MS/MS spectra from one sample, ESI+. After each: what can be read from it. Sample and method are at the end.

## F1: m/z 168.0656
84.9598 16
94.0653 3
95.0604 59
96.0444 7 C5H6NO+ (loss of C3H4O2)
102.9703 4
112.0870 4
122.0600 5 C7H8NO+ (loss of CH2O2)
124.0394 2
124.0870 6
138.0551 4 C7H8NO2+ (loss of CH2O)
150.0551 100 C8H8NO2+ (loss of H2O)
150.1022 3
151.0590 4
152.0707 9
168.0653 24 C8H10NO3+ (precursor)
Ion formula C8H10NO3+; adduct and structure open. RT = 19 s

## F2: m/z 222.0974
60.0448 9 C2H6NO+ (loss of C6H10O5)
70.0655 7 C4H8N+ (loss of C4H8O6)
74.0604 5 C3H8NO+ (loss of C5H8O5)
81.0336 5 C5H5O+ (loss of C3H11NO5)
84.0445 23 C4H6NO+ (loss of C4H10O5)
84.0809 6 C5H10N+ (loss of C3H6O6)
86.0965 6 C5H12N+ (loss of C3H4O6)
96.0445 10 C5H6NO+ (loss of C3H10O5)
97.0283 6 C5H5O2+ (loss of C3H11NO4)
98.0602 12 C5H8NO+ (loss of C3H8O5)
126.0550 57 C6H8NO2+ (loss of C2H8O4)
127.0389 4 C6H7O3+ (loss of C2H9NO3)
138.0550 100 C7H8NO2+ (loss of CH8O4)
144.0657 44 C6H10NO3+ (loss of C2H6O3)
145.0498 6 C6H9O4+ (loss of C2H7NO2)
168.0657 19 C8H10NO3+ (loss of 3 H2O)
186.0762 23 C8H12NO4+ (loss of 2 H2O)
204.0874 16 C8H14NO5+ (loss of H2O)
Likely formula C8H15NO6 ([M+H]+, ion C8H16NO6+). Class: Organooxygen compounds. RT = 19 s.
Chance of each structure for C8H15NO6 [M+H]+: N-Acetyl-D-Mannosamine, CC(=O)NC(C=O)C(O)C(O)C(O)CO (11%); N-acetylglucosamine, CC(=O)NC1C(O)OC(CO)C(O)C1O (10%); CN(C=O)C1C(O)OC(CO)C(O)C1O (4%); none of these (75%)

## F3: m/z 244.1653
70.0655 100 C4H8N+ (loss of C7H14N2O3)
72.0811 18 C4H10N+ (loss of C7H12N2O3)
84.0447 9 C4H6NO+ (loss of C7H16N2O2)
84.0810 47 C5H10N+ (loss of C6H12N2O3)
86.0966 34 C5H12N+ (loss of C6H10N2O3)
100.0758 24 C5H10NO+ (loss of C6H12N2O2)
112.0506 41 C4H6N3O+ (loss of C7H16O2)
113.0346 7 C4H5N2O2+ (loss of C7H17NO)
114.0663 8 C4H8N3O+ (loss of C7H14O2)
114.0915 10 C6H12NO+ (loss of C5H10N2O2)
116.0708 11 C5H10NO2+ (loss of C6H12N2O)
129.1022 32 C6H13N2O+ (loss of C5H9NO2)
130.0864 23 C6H12NO2+ (loss of C5H10N2O)
147.1128 28 C6H15N2O2+ (loss of C5H7NO)
152.0703 8 C8H10NO2+ (loss of C3H12N2O)
175.1194 7
226.1554 8 C11H20N3O2+ (loss of H2O)
244.1655 31 C11H22N3O3+ (precursor)
Likely formula C11H21N3O3 ([M+H]+, ion C11H22N3O3+). Class: Carboxylic acids and derivatives. RT = 23 s.
Chance of each structure for C11H21N3O3 [M+H]+: prolyllysine, NCCCCC(NC(=O)C1CCCN1)C(=O)O (27%); Lysylproline, NCCCCC(N)C(=O)N1CCCC1C(=O)O (3%); none of these (70%)

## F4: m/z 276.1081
70.0656 18 C4H8N+
72.0811 18 C4H10N+
84.0445 16 C4H6NO+ (loss of C7H12O6)
84.0809 32 C5H10N+ (loss of C6H8O7)
86.0966 33 C5H12N+ (loss of C6H6O7)
120.0808 11 C8H10N+ (loss of C3H8O7)
126.0549 21 C6H8NO2+ (loss of C5H10O5)
126.0913 13 C7H12NO+ (loss of C4H6O6)
129.1024 13
130.0865 11 C6H12NO2+ (loss of C5H6O5)
131.0816 17
138.0551 100 C7H8NO2+ (loss of C4H10O5)
143.1180 20
144.0658 23 C6H10NO3+ (loss of C5H8O4)
159.0765 14
168.0656 17 C8H10NO3+ (loss of C3H8O4)
173.1286 18
230.1390 22
Ion formula C11H18NO7+; adduct and structure open. RT = 27 s.
Chance of each structure: N-Acetylmuramic Acid, CC(=O)NC1C(O)OC(CO)C(O)C1OC(C)C(=O)O as [M+H-H2O]+ (28%); CC(O)=NC1C2OCC(O2)C(O)C1OC(C)C(=O)O as [M+H]+ (25%); C=CC(=O)N(C(C)=O)C1C(O)OC(CO)C(O)C1O as [M+H]+ (23%); none of these (24%)

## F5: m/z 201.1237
69.0702 10 C5H9+ (loss of C4H8N2O3)
70.0655 46 C4H8N+ (loss of C5H9NO3)
72.0812 14 C4H10N+ (loss of C5H7NO3)
84.0810 19 C5H10N+ (loss of C4H7NO3)
86.0965 100 C5H12N+ (loss of C4H5NO3)
114.0664 19
122.0603 14 C7H8NO+ (loss of C2H9NO2)
130.0865 34 C6H12NO2+ (loss of C3H5NO)
131.9746 15
136.0758 15 C8H10NO+ (loss of CH7NO2)
140.0706 19 C7H10NO2+ (loss of C2H7NO)
154.0863 17 C8H12NO2+ (loss of CH5NO)
155.9750 8
156.1383 19
175.1194 29
182.0813 23
184.0969 17 C9H14NO3+ (loss of NH3)
201.1232 13 C9H17N2O3+ (precursor)
Ion formula C9H17N2O3+; adduct and structure open. May be an in-source fragment. RT = 28 s

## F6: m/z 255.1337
70.0654 31 C4H8N+ (loss of C8H11NO4)
72.0811 22 C4H10N+ (loss of C8H9NO4)
84.0445 6 C4H6NO+ (loss of C8H13NO3)
84.0808 37 C5H10N+ (loss of C7H9NO4)
86.0966 14 C5H12N+ (loss of C7H7NO4)
87.0440 6 C4H7O2+ (loss of C8H12N2O2)
87.0553 12 C3H7N2O+ (loss of C9H12O3)
110.0715 16
120.0809 14 C8H10N+ (loss of C4H9NO4)
124.0395 5 C6H6NO2+ (loss of C6H13NO2)
126.0537 12
127.0392 6 C6H7O3+ (loss of C6H12N2O)
130.0862 6 C6H12NO2+ (loss of C6H7NO2)
156.0763 6
195.1129 18 C10H15N2O2+ (loss of C2H4O2)
213.9232 12
237.1236 6 C12H17N2O3+ (loss of H2O)
255.1332 100 C12H19N2O4+ (precursor)
Ion formula C12H19N2O4+; adduct and structure open. Another ion of the same compound would help confirm this. RT = 33 s

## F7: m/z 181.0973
93.0699 6 C7H9+ (loss of C2H4N2O2)
95.0731 2
110.0965 18 C7H12N+ (loss of C2HNO2)
111.9684 4
120.0808 2
136.0757 2
138.0914 100 C8H12NO+ (loss of HNCO)
139.0949 3
164.0707 13 C9H10NO2+ (loss of NH3)
181.0972 4 C9H13N2O2+ (precursor)
Ion formula C9H13N2O2+; adduct and structure open. RT = 36 s

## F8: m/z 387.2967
70.0655 5 C4H8N+
72.0810 5 C4H10N+
84.0809 100 C5H10N+
85.0649 3
86.0966 5 C5H12N+
102.0915 3
129.1386 15 C7H17N2+
138.1278 3
167.1535 4
175.1447 2
183.1492 23 C10H19N2O+
211.1428 6
228.2071 15 C12H26N3O+ (loss of C7H13NO3)
256.2015 8 C13H26N3O2+ (loss of C6H13NO2)
274.2123 17 C13H28N3O3+ (loss of C6H11NO)
342.2390 2
387.2976 84 C19H39N4O4+ (precursor)
Likely formula C19H38N4O4 ([M+H]+, ion C19H39N4O4+). Class: Carboxylic acids and derivatives. RT = 39 s

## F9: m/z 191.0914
69.0338 12 C4H5O+ (loss of C4H10O4)
87.0442 100 C4H7O2+ (loss of C4H8O3)
105.0547 16 C4H9O3+ (loss of C4H6O2)
139.9823 3
167.9772 5
Likely formula C8H14O5 ([M+H]+, ion C8H15O5+). RT = 101 s.
Chance of each structure for C8H14O5 [M+H]+: CC(O)CC(=O)OC(C)CC(=O)O (26%); none of these (74%)

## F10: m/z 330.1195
70.0655 15 C4H8N+
72.0810 17 C4H10N+
74.0603 7 C3H8NO+
84.0446 6 C4H6NO+
84.0811 10 C5H10N+
86.0965 42
105.0575 6
116.0705 3
120.0806 6 C8H10N+
129.1024 7
130.0867 6
132.0444 100 C8H6NO+ (loss of C7H10N4O3)
137.0472 6
175.1195 5
197.1294 5
216.1139 6 C12H14N3O+ (loss of C3H2N2O3)
244.1080 44 C13H14N3O2+ (loss of C2H2N2O2)
330.1192 53 C15H16N5O4+ (precursor)
Level 4: C15H15N5O4 | [M+H]+. RT = 125 s

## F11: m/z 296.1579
70.0655 24 C4H8N+
72.0811 21 C4H10N+
74.0603 7 C3H8NO+
84.0448 6 C4H6NO+
84.0809 45 C5H10N+
86.0965 35 C5H12N+
120.0808 100 C8H10N+ (loss of C4H13N2NaO4)
129.1023 12 C6H13N2O+ (loss of C6H10NNaO3)
130.0860 7 C6H12NO2+ (loss of C6H11N2NaO2)
136.0758 6 C8H10NO+ (loss of C4H13N2NaO3)
147.1128 6 C6H15N2O2+ (loss of C6H8NNaO2)
150.0590 9
160.0849 6 C7H11N3Na+ (loss of C5H12O4)
173.1287 11 C8H17N2O2+ (loss of C4H6NNaO2)
232.9293 32
250.9387 19
269.0976 6
296.1577 100 C12H23N3NaO4+ (precursor)
Likely formula C12H23N3O4 ([M+Na]+, ion C12H23N3NaO4+). Class: Carboxylic acids and derivatives. Another ion of the same compound would help confirm this. RT = 128 s

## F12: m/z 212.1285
55.0547 41 C4H7+ (loss of C7H11NO3)
70.0655 4 C4H8N+ (loss of C7H10O3)
83.0857 78 C6H11+ (loss of C5H7NO3)
97.1013 6 C7H13+ (loss of C4H5NO3)
105.0697 6 C8H9+ (loss of C3H9NO3)
107.0855 4 C8H11+ (loss of C3H7NO3)
119.0852 5 C9H11+ (loss of C2H7NO3)
124.0758 6 C7H10NO+ (loss of C4H8O2)
124.1120 25 C8H14N+ (loss of C3H4O3)
126.0914 100 C7H12NO+ (loss of C4H6O2)
138.0917 13 C8H12NO+ (loss of C3H6O2)
138.1279 23 C9H16N+ (loss of C2H2O3)
152.1073 18 C9H14NO+ (loss of C2H4O2)
165.1514 25
166.1229 18 C10H16NO+ (loss of CH2O2)
194.0810 4
194.1176 73 C11H16NO2+ (loss of H2O)
212.1285 40 C11H18NO3+ (precursor)
Ion formula C11H18NO3+; adduct and structure open. RT = 193 s
